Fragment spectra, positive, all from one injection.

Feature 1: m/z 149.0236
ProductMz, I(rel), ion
93.034, 3, C6H5O+
111.044, 2, 
121.029, 24, C7H5O2+
121.039, 5, 
149.024, 100, C8H5O3+ precursor
Ion formula C8H5O3+; adduct and structure open. tR 12.2 min. Collision energy 30.

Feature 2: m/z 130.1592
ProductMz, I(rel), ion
74.097, 10, C4H12N+
88.112, 48, C5H14N+
130.159, 100, C8H20N+ precursor
Ion formula C8H20N+; adduct and structure open. tR 12.2 min. Collision energy 30.

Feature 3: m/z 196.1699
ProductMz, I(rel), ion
81.070, 1, C6H9+
84.044, 1, C4H6NO+
95.086, 1, C7H11+
196.170, 100, C12H22NO+ precursor
Ion formula C12H22NO+; adduct and structure open. tR 12.2 min. Collision energy 30.

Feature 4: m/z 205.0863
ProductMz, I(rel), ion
149.024, 100, C8H5O3+
Ion formula C12H13O3+; adduct and structure open. tR 12.2 min. Collision energy 30.

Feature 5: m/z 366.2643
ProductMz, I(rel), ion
88.112, 100, C5H14N+
Ion formula C21H36NO4+; adduct and structure open. tR 12.2 min. Collision energy 30.
Ranked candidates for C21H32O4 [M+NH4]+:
- CC(=O)C1(O)CCC2C3CCC4CC(O)CCC4(C)C3C(=O)CC21C: 0.10
- not listed: 0.90

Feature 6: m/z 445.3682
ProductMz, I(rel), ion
71.086, 22, C5H11+
81.070, 38, C6H9+
83.086, 42, C6H11+
95.086, 34, C7H11+
97.101, 33, C7H13+
109.101, 24, C8H13+
111.117, 20, C8H15+
123.117, 18, C9H15+
139.076, 100, C8H11O2+
149.133, 20, C11H17+
163.148, 30, C12H19+
165.055, 22, C9H9O3+
165.091, 20, C10H13O2+
193.086, 22, C11H13O3+
289.290, 27, C21H37+
307.300, 43, C21H39O+
359.027, 16, 
445.369, 87, C29H49O3+ precursor
Ion formula C29H49O3+; adduct and structure open. tR 12.2 min. Collision energy 30.

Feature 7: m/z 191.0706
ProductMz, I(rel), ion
149.024, 100, C8H5O3+
Ion formula C11H11O3+; adduct and structure open. tR 12.2 min. Collision energy 30.
Ranked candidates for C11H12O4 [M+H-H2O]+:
- 2-propoxycarbonylbenzoic acid, CCCOC(=O)c1ccccc1C(=O)O: 0.40
- not listed: 0.60

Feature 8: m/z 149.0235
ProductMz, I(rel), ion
93.034, 3, C6H5O+
111.044, 2, 
121.028, 23, C7H5O2+
121.040, 5, 
149.024, 100, C8H5O3+ precursor
Ion formula C8H5O3+; adduct and structure open. tR 12.2 min. Collision energy 30.

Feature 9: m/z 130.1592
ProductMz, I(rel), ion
74.097, 12, C4H12N+
88.112, 56, C5H14N+
130.159, 100, C8H20N+ precursor
Ion formula C8H20N+; adduct and structure open. Class: Organonitrogen compounds. tR 12.2 min. Collision energy 30.

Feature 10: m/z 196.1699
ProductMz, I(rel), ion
81.070, 1, C6H9+
84.045, 1, C4H6NO+
95.086, 1, C7H11+
196.170, 100, C12H22NO+ precursor
Ion formula C12H22NO+; adduct and structure open. tR 12.2 min. Collision energy 30.

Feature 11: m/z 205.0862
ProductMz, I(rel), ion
149.023, 100, C8H5O3+
Ion formula C12H13O3+; adduct and structure open. tR 12.2 min. Collision energy 30.
Ranked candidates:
- 4-acetyl-2-prop-2-enoxybenzaldehyde, C=CCOc1cc(C(C)=O)ccc1C=O as [M+H]+: 0.06
- Monobutyl phthalate, CCCCOC(=O)c1ccccc1C(=O)O as [M+H-H2O]+: 0.04
- not listed: 0.90

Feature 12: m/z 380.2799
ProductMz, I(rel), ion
102.128, 100, C6H16N+
219.080, 5, 
Ion formula C22H38NO4+; adduct and structure open. tR 12.2 min. Collision energy 30.

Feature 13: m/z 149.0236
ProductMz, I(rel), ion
93.034, 3, C6H5O+
111.044, 1, 
121.029, 25, C7H5O2+
121.040, 5, 
149.024, 100, C8H5O3+ precursor
Ion formula C8H5O3+; adduct and structure open. tR 12.3 min. Collision energy 30.

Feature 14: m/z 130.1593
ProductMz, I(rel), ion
74.097, 9, C4H12N+
88.112, 52, C5H14N+
130.159, 100, C8H20N+ precursor
Ion formula C8H20N+; adduct and structure open. tR 12.3 min. Collision energy 30.

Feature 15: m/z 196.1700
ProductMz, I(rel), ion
81.070, 1, C6H9+
84.045, 1, C4H6NO+
95.086, 1, C7H11+
196.170, 100, C12H22NO+ precursor
Ion formula C12H22NO+; adduct and structure open. tR 12.3 min. Collision energy 30.

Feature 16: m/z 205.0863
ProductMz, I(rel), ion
149.023, 100, C8H5O3+
Ion formula C12H13O3+; adduct and structure open. tR 12.3 min. Collision energy 30.

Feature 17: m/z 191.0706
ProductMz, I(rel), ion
149.024, 100, C8H5O3+
Ion formula C11H11O3+; adduct and structure open. tR 12.3 min. Collision energy 30.
Ranked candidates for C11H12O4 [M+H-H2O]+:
- 2-propoxycarbonylbenzoic acid, CCCOC(=O)c1ccccc1C(=O)O: 0.40
- not listed: 0.60

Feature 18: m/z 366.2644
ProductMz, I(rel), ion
88.112, 100, C5H14N+
Ion formula C21H36NO4+; adduct and structure open. tR 12.3 min. Collision energy 30.
Ranked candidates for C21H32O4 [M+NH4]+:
- CC(=O)C1(O)CCC2C3CCC4CC(O)CCC4(C)C3C(=O)CC21C: 0.11
- not listed: 0.89

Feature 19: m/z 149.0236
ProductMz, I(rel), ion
93.034, 3, C6H5O+
111.044, 2, 
121.028, 23, C7H5O2+
121.040, 5, 
149.024, 100, C8H5O3+ precursor
Ion formula C8H5O3+; adduct and structure open. tR 12.3 min. Collision energy 30.

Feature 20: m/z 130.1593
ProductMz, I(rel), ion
74.097, 10, C4H12N+
88.112, 54, C5H14N+
130.159, 100, C8H20N+ precursor
Ion formula C8H20N+; adduct and structure open. Class: Organonitrogen compounds. tR 12.3 min. Collision energy 30.

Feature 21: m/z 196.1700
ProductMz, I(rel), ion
81.070, 1, C6H9+
84.045, 1, C4H6NO+
95.086, 1, C7H11+
196.170, 100, C12H22NO+ precursor
Ion formula C12H22NO+; adduct and structure open. tR 12.3 min. Collision energy 30.

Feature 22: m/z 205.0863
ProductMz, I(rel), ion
149.023, 100, C8H5O3+
Ion formula C12H13O3+; adduct and structure open. tR 12.3 min. Collision energy 30.

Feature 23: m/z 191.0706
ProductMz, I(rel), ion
149.024, 100, C8H5O3+
Ion formula C11H11O3+; adduct and structure open. tR 12.3 min. Collision energy 30.
Ranked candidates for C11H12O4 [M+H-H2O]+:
- 2-propoxycarbonylbenzoic acid, CCCOC(=O)c1ccccc1C(=O)O: 0.40
- not listed: 0.60

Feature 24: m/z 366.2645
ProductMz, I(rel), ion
88.112, 100, C5H14N+
Ion formula C21H36NO4+; adduct and structure open. tR 12.3 min. Collision energy 30.
Ranked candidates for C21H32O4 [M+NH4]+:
- CC(=O)C1(O)CCC2C3CCC4CC(O)CCC4(C)C3C(=O)CC21C: 0.10
- not listed: 0.90

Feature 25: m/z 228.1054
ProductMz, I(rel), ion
106.065, 6, C7H8N+
168.048, 1, C8H10NOS+
170.063, 1, C8H12NOS+
185.050, 3, C8H11NO2S+•
186.058, 15, C8H12NO2S+
228.105, 100, C11H18NO2S+ precursor
C11H18NO2S+ fits the precursor and fragments; [M+H]+ of C11H17NO2S. Structure not assigned. tR 12.3 min. Collision energy 30.

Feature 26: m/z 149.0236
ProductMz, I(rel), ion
93.034, 3, C6H5O+
111.044, 2, 
121.029, 25, C7H5O2+
121.040, 5, 
149.024, 100, C8H5O3+ precursor
Ion formula C8H5O3+; adduct and structure open. tR 12.3 min. Collision energy 30.

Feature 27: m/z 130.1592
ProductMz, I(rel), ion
74.096, 12, C4H12N+
88.112, 56, C5H14N+
130.159, 100, C8H20N+ precursor
Ion formula C8H20N+; adduct and structure open. Class: Organonitrogen compounds. tR 12.4 min. Collision energy 30.

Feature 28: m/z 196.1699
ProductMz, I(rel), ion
81.070, 1, C6H9+
84.045, 1, C4H6NO+
95.086, 1, C7H11+
196.170, 100, C12H22NO+ precursor
Ion formula C12H22NO+; adduct and structure open. tR 12.4 min. Collision energy 30.

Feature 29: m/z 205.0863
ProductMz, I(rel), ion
149.023, 100, C8H5O3+
Ion formula C12H13O3+; adduct and structure open. tR 12.4 min. Collision energy 30.

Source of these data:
Organism or sample type: Arabidopsis thaliana
Mass spectrometer: Thermo Q Exactive HF hybrid Orbitrap
Material: plant tissue
Method: lipidomics, CSH C18, positive mode
Data set: Arabidopsis Nit1 knockout metabolomics
